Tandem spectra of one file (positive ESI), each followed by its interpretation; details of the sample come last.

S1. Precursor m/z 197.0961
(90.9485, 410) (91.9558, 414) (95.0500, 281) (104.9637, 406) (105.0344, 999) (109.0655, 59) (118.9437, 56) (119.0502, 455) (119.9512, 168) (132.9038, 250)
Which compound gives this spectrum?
C14H13O+; most likely C14H12O as [M+H]+. No structure assigned. Likely class: Benzene and substituted derivatives. Confidence 0.97. It comes off at 9.8 min.
Peak formulas, by exact mass: m/z 95.0500 C6H7O+ loss of C8H6; m/z 105.0344 C7H5O+ loss of C7H8; m/z 109.0655 C7H9O+ loss of C7H4; m/z 119.0502 C8H7O+ loss of C6H6

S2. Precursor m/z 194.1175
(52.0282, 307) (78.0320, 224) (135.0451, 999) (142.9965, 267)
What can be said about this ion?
Composition C11H16NO2+; not identified further. Confidence 0.98. It comes off at 2.7 min.
Peak formulas, by exact mass: m/z 135.0451 C8H7O2+ loss of C3H9N

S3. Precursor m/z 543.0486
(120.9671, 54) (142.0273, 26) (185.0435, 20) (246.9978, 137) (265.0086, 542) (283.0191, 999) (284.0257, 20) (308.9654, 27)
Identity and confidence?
Composition C12H26NaO18P2+; not identified further. Confidence 0.98. It comes off at 0.7 min.
Peak formulas, by exact mass: m/z 265.0086 C6H11NaO8P+; m/z 283.0191 C6H13NaO9P+

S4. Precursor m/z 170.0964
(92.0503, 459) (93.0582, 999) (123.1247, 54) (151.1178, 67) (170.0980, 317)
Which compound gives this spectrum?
Composition C12H12N+; not identified further. Likely class: Benzene and substituted derivatives. Confidence 1.00. It comes off at 7.5 min.
Peak formulas, by exact mass: m/z 92.0503 C6H6N+ loss of C6H6; m/z 93.0582 C6H7N+•; m/z 170.0980 C12H12N+ precursor

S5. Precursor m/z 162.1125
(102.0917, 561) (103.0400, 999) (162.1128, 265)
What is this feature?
Composition C7H16NO3+; not identified further. Likely class: Organonitrogen compounds. Confidence 1.00. It comes off at 0.7 min.
Peak formulas, by exact mass: m/z 102.0917 C5H12NO+ loss of C2H4O2; m/z 103.0400 C4H7O3+ loss of C3H9N; m/z 162.1128 C7H16NO3+ precursor

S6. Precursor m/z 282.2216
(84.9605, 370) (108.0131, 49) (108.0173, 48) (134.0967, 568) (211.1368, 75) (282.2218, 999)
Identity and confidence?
Composition C20H28N+; not identified further. Confidence 0.99. It comes off at 9.1 min.
Peak formulas, by exact mass: m/z 134.0967 C9H12N+ loss of C11H16; m/z 211.1368 C15H17N+•; m/z 282.2218 C20H28N+ precursor

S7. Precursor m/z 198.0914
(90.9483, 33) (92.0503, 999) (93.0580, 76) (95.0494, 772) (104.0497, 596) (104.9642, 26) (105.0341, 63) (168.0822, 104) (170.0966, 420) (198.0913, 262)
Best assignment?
Composition C13H12NO+; not identified further. Confidence 1.00. It comes off at 9.1 min.
Peak formulas, by exact mass: m/z 92.0503 C6H6N+ loss of C7H6O; m/z 95.0494 C6H7O+ loss of C7H5N; m/z 104.0497 C7H6N+ loss of C6H6O; m/z 105.0341 C7H5O+ loss of C6H7N; m/z 168.0822 C12H10N+ loss of CH2O; m/z 170.0966 C12H12N+ loss of CO; m/z 198.0913 C13H12NO+ precursor

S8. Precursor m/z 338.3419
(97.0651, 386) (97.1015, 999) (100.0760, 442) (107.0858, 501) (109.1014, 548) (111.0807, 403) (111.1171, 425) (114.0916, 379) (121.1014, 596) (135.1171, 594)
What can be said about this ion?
Level 3: C22H43NO | [M+H]+ | FA 22:1 amide or isomer. (fatty acid amide). It comes off at 11.6 min.
Peak formulas, by exact mass: m/z 97.1015 C7H13+; m/z 100.0760 C5H10NO+; m/z 107.0858 C8H11+; m/z 109.1014 C8H13+; m/z 111.0807 C7H11O+; m/z 114.0916 C6H12NO+; m/z 121.1014 C9H13+; m/z 135.1171 C10H15+

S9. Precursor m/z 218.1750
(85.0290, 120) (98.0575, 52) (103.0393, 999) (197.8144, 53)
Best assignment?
Composition C11H24NO3+; not identified further. Confidence 0.99. It comes off at 5.8 min.
Peak formulas, by exact mass: m/z 85.0290 C4H5O2+ loss of C7H19NO; m/z 103.0393 C4H7O3+ loss of C7H17N

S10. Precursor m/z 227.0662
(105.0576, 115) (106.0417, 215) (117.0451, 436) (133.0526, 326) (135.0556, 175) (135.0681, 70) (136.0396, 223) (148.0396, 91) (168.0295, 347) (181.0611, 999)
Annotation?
Neutral formula C9H10N2O5 ([M+H]+); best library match 3-nitro-l-tyrosine, SMILES NC(Cc1ccc(O)c([N+](=O)[O-])c1)C(=O)O. (Carboxylic acids and derivatives). It comes off at 4.8 min.
Peak formulas, by exact mass: m/z 105.0576 C7H7N+•; m/z 106.0417 C7H6O+•; m/z 117.0451 C7H5N2+ loss of C2H6O5; m/z 133.0526 C8H7NO+•; m/z 135.0556 C7H7N2O+ loss of C2H4O4; m/z 136.0396 C7H6NO2+ loss of C2H5NO3; m/z 148.0396 C8H6NO2+ loss of CH5NO3; m/z 168.0295 C7H6NO4+ loss of C2H5NO; m/z 181.0611 C8H9N2O3+ loss of CH2O2

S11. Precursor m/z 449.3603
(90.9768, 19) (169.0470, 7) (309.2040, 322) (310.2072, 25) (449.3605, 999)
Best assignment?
C26H50NaO4+; most likely C26H50O4 as [M+Na]+. No structure assigned. Likely class: Fatty Acyls. Confidence 0.99. It comes off at 10.6 min.
Structure candidates for C26H50O4 [M+Na]+, most likely first: bis(8-methylnonyl) hexanedioate, CC(C)CCCCCCCOC(=O)CCCCC(=O)OCCCCCCCC(C)C, p=24%; bis(2-propylheptyl) hexanedioate, CCCCCC(CCC)COC(=O)CCCCC(=O)OCC(CCC)CCCCC, p=13%; bis(2-ethyloctyl) hexanedioate, CCCCCCC(CC)COC(=O)CCCCC(=O)OCC(CC)CCCCCC, p=5%; bis(5-methyl-2-propan-2-ylhexyl) hexanedioate, CC(C)CCC(COC(=O)CCCCC(=O)OCC(CCC(C)C)C(C)C)C(C)C, p=4%; other, p=54%
Peak formulas, by exact mass: m/z 309.2040 C16H30NaO4+ loss of C10H20; m/z 449.3605 C26H50NaO4+ precursor

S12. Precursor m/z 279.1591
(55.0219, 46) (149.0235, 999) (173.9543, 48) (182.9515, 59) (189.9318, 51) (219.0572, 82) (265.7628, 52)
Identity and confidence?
C16H23O4+; most likely C16H22O4 as [M+H]+. No structure assigned. Likely class: Benzene and substituted derivatives. Confidence 0.96. It comes off at 0.6 min.
Structure candidates for C16H22O4 [M+H]+, most likely first: Diisobutyl phthalate, CC(C)COC(=O)c1ccccc1C(=O)OCC(C)C, p=30%; Dibutyl phthalate, CCCCOC(=O)c1ccccc1C(=O)OCCCC, p=6%; Octyl hydrogen phthalate, CCCCCCCCOC(=O)c1ccccc1C(=O)O, p=6%; MEHP, CCCCC(CC)COC(=O)c1ccccc1C(=O)O, p=4%; other, p=54%
Peak formulas, by exact mass: m/z 149.0235 C8H5O3+ loss of C8H18O

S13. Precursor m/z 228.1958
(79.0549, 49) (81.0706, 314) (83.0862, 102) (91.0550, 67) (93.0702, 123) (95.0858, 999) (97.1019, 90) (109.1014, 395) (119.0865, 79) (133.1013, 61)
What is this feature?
Composition C13H26NO2+; not identified further. Confidence 1.00. It comes off at 9.3 min.
Peak formulas, by exact mass: m/z 79.0549 C6H7+ loss of C7H19NO2; m/z 81.0706 C6H9+ loss of C7H17NO2; m/z 83.0862 C6H11+ loss of C7H15NO2; m/z 91.0550 C7H7+ loss of C6H19NO2; m/z 93.0702 C7H9+ loss of C6H17NO2; m/z 95.0858 C7H11+ loss of C6H15NO2; m/z 97.1019 C7H13+ loss of C6H13NO2; m/z 109.1014 C8H13+ loss of C5H13NO2; m/z 119.0865 C9H11+ loss of C4H15NO2; m/z 133.1013 C10H13+ loss of C3H13NO2

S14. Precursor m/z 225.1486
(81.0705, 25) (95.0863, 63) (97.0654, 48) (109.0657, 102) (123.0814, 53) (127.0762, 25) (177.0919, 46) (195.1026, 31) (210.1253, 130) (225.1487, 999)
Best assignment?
C13H21O3+; most likely C13H20O3 as [M+H]+. No structure assigned. Likely class: Pyrans. Confidence 0.98. It comes off at 9.5 min.
Peak formulas, by exact mass: m/z 81.0705 C6H9+ loss of C7H12O3; m/z 95.0863 C7H11+ loss of C6H10O3; m/z 97.0654 C6H9O+ loss of C7H12O2; m/z 109.0657 C7H9O+ loss of C6H12O2; m/z 123.0814 C8H11O+ loss of C5H10O2; m/z 127.0762 C7H11O2+ loss of C6H10O; m/z 177.0919 C11H13O2+ loss of C2H8O; m/z 195.1026 C11H15O3+ loss of C2H6; m/z 210.1253 C12H18O3+•; m/z 225.1487 C13H21O3+ precursor

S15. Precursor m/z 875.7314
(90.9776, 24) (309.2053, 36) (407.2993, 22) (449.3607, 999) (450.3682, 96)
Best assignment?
Composition C52H100NaO8+; not identified further. Confidence 0.97. It comes off at 10.6 min.
Peak formulas, by exact mass: m/z 449.3607 C26H50NaO4+

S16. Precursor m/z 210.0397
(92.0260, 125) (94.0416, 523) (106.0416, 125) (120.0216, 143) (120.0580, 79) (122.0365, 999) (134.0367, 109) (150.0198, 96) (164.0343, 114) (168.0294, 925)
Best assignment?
C9H8NO5+; most likely C9H7NO5 as [M+H]+. No structure assigned. Confidence 0.94. It comes off at 4.8 min.
Peak formulas, by exact mass: m/z 92.0260 C6H4O+•; m/z 94.0416 C6H6O+•; m/z 106.0416 C7H6O+•; m/z 120.0216 C7H4O2+•; m/z 122.0365 C7H6O2+•; m/z 134.0367 C8H6O2+•; m/z 150.0198 C7H4NO3+ loss of C2H4O2; m/z 164.0343 C8H6NO3+ loss of CH2O2; m/z 168.0294 C7H6NO4+ loss of C2H2O

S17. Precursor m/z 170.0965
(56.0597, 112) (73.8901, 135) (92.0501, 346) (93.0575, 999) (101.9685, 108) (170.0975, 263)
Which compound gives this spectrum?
Composition C12H12N+; not identified further. Likely class: Benzene and substituted derivatives. Confidence 1.00. It comes off at 0.8 min.
Peak formulas, by exact mass: m/z 92.0501 C6H6N+ loss of C6H6; m/z 93.0575 C6H7N+•; m/z 170.0975 C12H12N+ precursor

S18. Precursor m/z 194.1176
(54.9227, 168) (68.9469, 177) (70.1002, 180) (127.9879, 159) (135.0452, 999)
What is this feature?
Composition C11H16NO2+; not identified further. Confidence 0.98. It comes off at 1.3 min.
Peak formulas, by exact mass: m/z 135.0452 C8H7O2+ loss of C3H9N

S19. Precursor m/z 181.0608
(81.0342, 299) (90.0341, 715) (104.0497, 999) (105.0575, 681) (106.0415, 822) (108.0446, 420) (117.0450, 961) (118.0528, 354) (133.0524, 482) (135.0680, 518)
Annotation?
Composition C8H9N2O3+; not identified further. May be an in-source fragment. Confidence 1.00. It comes off at 4.8 min.
Peak formulas, by exact mass: m/z 81.0342 C5H5O+ loss of C3H4N2O2; m/z 90.0341 C6H4N+ loss of C2H5NO3; m/z 104.0497 C7H6N+ loss of CH3NO3; m/z 105.0575 C7H7N+•; m/z 106.0415 C7H6O+•; m/z 108.0446 C6H6NO+ loss of C2H3NO2; m/z 117.0450 C7H5N2+ loss of CH2O2 + H2O; m/z 118.0528 C7H6N2+•

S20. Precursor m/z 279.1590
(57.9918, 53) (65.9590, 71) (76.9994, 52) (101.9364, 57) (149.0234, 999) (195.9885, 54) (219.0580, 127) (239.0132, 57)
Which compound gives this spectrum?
C16H23O4+; most likely C16H22O4 as [M+H]+. No structure assigned. Likely class: Benzene and substituted derivatives. Confidence 0.92. It comes off at 1.2 min.
Structure candidates for C16H22O4 [M+H]+, most likely first: Diisobutyl phthalate, CC(C)COC(=O)c1ccccc1C(=O)OCC(C)C, p=30%; Dibutyl phthalate, CCCCOC(=O)c1ccccc1C(=O)OCCCC, p=6%; Octyl hydrogen phthalate, CCCCCCCCOC(=O)c1ccccc1C(=O)O, p=6%; other, p=58%
Peak formulas, by exact mass: m/z 149.0234 C8H5O3+ loss of C8H18O

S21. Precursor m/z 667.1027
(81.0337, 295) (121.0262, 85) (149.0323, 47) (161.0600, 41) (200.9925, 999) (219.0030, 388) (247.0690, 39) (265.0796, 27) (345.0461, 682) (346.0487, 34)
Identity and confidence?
Composition C20H30N4NaO16P2+; not identified further. Likely class: Pyrimidine nucleotides. Confidence 0.99. It comes off at 3.2 min.
Peak formulas, by exact mass: m/z 81.0337 C5H5O+; m/z 121.0262 C5H6NaO2+; m/z 149.0323 C5H6N2NaO2+; m/z 200.9925 C5H7NaO5P+; m/z 219.0030 C5H9NaO6P+

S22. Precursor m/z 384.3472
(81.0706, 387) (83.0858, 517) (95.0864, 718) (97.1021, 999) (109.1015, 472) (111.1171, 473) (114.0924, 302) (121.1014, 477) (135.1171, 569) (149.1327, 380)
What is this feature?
C23H46NO3+; most likely C23H45NO3 as [M+H]+. No structure assigned. Likely class: Fatty Acyls. Confidence 0.97. It comes off at 10.8 min.
Structure candidates for C23H45NO3 [M+H]+, most likely first: 23-amino-23-oxotricosanoic acid, NC(=O)CCCCCCCCCCCCCCCCCCCCCC(=O)O, p=13%; other, p=87%
Peak formulas, by exact mass: m/z 81.0706 C6H9+; m/z 83.0858 C6H11+; m/z 95.0864 C7H11+; m/z 97.1021 C7H13+; m/z 109.1015 C8H13+; m/z 111.1171 C8H15+; m/z 114.0924 C6H12NO+; m/z 121.1014 C9H13+; m/z 135.1171 C10H15+; m/z 149.1327 C11H17+

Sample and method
Mass spectrometer: Thermo Fusion
Run type: standard
Material: metabolite standards
Data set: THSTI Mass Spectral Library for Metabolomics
Tags: metabolomics, standards
Accession: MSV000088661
